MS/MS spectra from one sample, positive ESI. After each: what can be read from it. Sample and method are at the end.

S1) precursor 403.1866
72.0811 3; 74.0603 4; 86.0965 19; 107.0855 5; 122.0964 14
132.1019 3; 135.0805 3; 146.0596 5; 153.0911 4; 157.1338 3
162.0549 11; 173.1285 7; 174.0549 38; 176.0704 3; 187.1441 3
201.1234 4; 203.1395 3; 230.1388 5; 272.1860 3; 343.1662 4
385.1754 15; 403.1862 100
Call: Best ion formula, uncertain: C21H27N2O6+. (p = 0.60). Observed at 151 s.

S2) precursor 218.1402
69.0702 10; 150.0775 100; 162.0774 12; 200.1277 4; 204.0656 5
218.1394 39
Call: Ion C11H16N5+, likely [M+H]+ of C11H15N5; structure open. (p = 0.98). Observed at 155 s.
Ranked candidates for C11H15N5 [M+H]+: 0.26 7-methyl-N-(3-methylbut-2-enyl)purin-6-amine, CC(C)=CCNc1ncnc2ncn(C)c12 | 0.23 9-methyl-N-(3-methylbut-2-enyl)purin-6-amine, CC(C)=CCNc1ncnc2c1ncn2C | 0.51 other

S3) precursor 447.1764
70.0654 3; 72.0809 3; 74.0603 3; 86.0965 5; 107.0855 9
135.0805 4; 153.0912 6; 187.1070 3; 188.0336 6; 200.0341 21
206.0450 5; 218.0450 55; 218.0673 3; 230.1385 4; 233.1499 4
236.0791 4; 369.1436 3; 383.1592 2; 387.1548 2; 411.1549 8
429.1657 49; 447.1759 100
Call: Ion C22H27N2O8+, likely [M+H]+ of C22H26N2O8; structure open. (p = 0.82). Observed at 156 s.

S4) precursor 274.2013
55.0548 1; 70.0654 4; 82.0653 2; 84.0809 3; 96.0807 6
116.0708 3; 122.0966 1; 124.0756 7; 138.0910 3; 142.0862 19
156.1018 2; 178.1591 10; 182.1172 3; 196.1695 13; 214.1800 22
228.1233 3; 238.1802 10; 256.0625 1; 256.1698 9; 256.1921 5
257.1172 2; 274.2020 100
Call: Ion C14H28NO4+, likely [M+H]+ of C14H27NO4; structure open. (p = 0.86). Observed at 157 s.

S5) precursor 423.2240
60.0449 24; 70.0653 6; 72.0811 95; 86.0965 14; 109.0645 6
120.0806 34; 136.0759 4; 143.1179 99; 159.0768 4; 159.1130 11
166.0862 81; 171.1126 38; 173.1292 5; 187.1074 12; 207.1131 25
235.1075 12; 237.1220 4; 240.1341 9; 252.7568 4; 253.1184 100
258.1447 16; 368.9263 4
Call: Ion C20H31N4O6+, likely [M+H]+ of C20H30N4O6; structure open. Likely class: Polypeptides. (p = 0.96). Observed at 159 s.
Ranked candidates for C20H30N4O6 [M+H]+: 0.12 CC(C)CC(NC(=O)CN)C(=O)NC(CO)C(=O)NC(Cc1ccccc1)C(=O)O (in silico) | 0.06 CCC(C)C(NC(=O)CN)C(=O)NC(CO)C(=O)NC(Cc1ccccc1)C(=O)O (in silico) | 0.82 other

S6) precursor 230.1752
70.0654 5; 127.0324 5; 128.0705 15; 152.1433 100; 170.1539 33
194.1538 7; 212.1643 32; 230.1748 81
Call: Ion C12H24NO3+, likely [M+H]+ of C12H23NO3; structure open. (p = 0.92). Observed at 162 s.

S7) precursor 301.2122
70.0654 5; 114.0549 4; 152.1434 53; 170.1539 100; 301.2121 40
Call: Composition C15H29N2O4+; not identified further. (p = 0.99). Observed at 167 s.

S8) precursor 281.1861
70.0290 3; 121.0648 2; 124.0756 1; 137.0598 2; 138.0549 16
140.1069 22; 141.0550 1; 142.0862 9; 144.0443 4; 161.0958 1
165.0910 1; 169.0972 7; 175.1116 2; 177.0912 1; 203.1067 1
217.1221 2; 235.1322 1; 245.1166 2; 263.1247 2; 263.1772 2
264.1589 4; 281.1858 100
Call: Ion C15H25N2O3+, likely [M+H]+ of C15H24N2O3; structure open. (p = 0.77). Observed at 171 s.

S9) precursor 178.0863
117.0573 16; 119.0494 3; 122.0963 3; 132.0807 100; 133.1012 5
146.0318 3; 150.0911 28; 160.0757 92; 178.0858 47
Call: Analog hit: Tropic acid | O=C(O)C(CO)c1ccccc1 | [M+H-H2O]+ | delta +29.0265 | +CH3N. That gives C10H12NO2+. The formula is firmer than the structure. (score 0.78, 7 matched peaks). Observed at 173 s.

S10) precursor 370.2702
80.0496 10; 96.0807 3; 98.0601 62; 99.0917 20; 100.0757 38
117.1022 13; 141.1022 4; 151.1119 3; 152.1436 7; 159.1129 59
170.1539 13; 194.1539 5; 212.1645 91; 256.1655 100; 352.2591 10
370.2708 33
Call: Best ion formula, uncertain: C19H36N3O4+. (p = 0.85). Observed at 173 s.

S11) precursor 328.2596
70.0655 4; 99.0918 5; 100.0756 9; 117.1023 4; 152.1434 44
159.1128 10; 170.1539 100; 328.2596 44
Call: Best ion formula, uncertain: C17H34N3O3+. (p = 0.64). Observed at 175 s.

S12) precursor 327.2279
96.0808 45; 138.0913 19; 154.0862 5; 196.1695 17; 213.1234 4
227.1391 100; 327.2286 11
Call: Precursor ion composition C17H31N2O4+; no structure assigned. Observed at 179 s.

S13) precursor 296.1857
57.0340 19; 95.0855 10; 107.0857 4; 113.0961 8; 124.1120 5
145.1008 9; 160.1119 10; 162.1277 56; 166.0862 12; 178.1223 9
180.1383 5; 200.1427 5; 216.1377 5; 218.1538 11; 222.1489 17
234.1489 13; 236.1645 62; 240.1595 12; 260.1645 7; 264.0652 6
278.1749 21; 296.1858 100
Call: Composition C16H26NO4+; not identified further. (p = 0.99). Observed at 181 s.

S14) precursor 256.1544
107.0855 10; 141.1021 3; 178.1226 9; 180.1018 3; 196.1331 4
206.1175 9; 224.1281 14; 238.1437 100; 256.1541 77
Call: Ion C13H22NO4+, likely [M+H]+ of C13H21NO4; structure open. (p = 0.85). Observed at 184 s.

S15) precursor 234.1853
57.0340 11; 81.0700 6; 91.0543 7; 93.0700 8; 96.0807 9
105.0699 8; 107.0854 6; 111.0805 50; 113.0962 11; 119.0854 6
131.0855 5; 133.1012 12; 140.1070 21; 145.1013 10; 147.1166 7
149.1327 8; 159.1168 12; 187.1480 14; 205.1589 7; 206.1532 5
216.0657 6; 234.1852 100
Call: Composition C15H24NO+; not identified further. (p = 0.98). Observed at 185 s.

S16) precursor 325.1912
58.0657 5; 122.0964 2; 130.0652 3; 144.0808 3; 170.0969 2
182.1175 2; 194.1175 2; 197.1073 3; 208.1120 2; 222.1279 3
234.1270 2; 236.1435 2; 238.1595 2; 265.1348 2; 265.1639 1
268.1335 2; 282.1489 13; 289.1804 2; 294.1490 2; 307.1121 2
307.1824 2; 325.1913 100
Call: Composition C20H25N2O2+; not identified further. (p = 0.97). Observed at 185 s.

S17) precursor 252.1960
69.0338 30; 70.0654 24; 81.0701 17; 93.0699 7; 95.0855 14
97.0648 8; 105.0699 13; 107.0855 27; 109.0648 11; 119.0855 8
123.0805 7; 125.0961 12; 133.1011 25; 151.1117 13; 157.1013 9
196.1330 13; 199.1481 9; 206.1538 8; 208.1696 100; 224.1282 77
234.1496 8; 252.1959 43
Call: Composition C15H26NO2+; not identified further. (p = 0.98). Observed at 188 s.

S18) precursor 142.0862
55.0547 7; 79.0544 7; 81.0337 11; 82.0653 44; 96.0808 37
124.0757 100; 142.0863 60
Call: Composition C7H12NO2+; not identified further. (p = 1.00). Observed at 188 s.
Ranked candidates for C7H11NO2 [M+H]+: 0.07 O=C1CCN2CCC(O)C12 (in silico) | 0.07 2-oxa-6-azatricyclo[4.2.1.03,7]nonan-8-ol, OC1C2CN3CCC(O2)C13 | 0.04 6-hydroxy-2,3,5,6,7,8-hexahydropyrrolizin-1-one, O=C1CCN2CC(O)CC12 | 0.82 other

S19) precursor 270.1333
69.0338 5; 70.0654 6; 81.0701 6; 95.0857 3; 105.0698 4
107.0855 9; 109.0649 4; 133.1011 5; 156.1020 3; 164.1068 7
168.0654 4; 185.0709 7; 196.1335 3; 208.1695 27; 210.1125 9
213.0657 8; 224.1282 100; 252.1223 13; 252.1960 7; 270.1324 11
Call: Composition C13H20NO5+; not identified further. (p = 0.97). Observed at 189 s.

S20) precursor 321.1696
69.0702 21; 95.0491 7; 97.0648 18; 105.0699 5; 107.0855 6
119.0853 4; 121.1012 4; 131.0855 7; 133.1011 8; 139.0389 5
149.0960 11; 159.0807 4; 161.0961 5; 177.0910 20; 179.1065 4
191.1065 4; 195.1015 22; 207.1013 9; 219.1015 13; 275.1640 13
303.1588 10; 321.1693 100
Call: Ion C18H25O5+, likely [M+H]+ of C18H24O5; structure open. (p = 0.82). Observed at 190 s.
Ranked candidates for C18H24O5 [M+H]+: 0.49 CC(=O)C1=C(O)C(O)(C(=O)CC=C(C)C)C(CC=C(C)C)C1=O | 0.51 other

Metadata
Source given for the study: environmental samples
MS platform: Q Exactive
Study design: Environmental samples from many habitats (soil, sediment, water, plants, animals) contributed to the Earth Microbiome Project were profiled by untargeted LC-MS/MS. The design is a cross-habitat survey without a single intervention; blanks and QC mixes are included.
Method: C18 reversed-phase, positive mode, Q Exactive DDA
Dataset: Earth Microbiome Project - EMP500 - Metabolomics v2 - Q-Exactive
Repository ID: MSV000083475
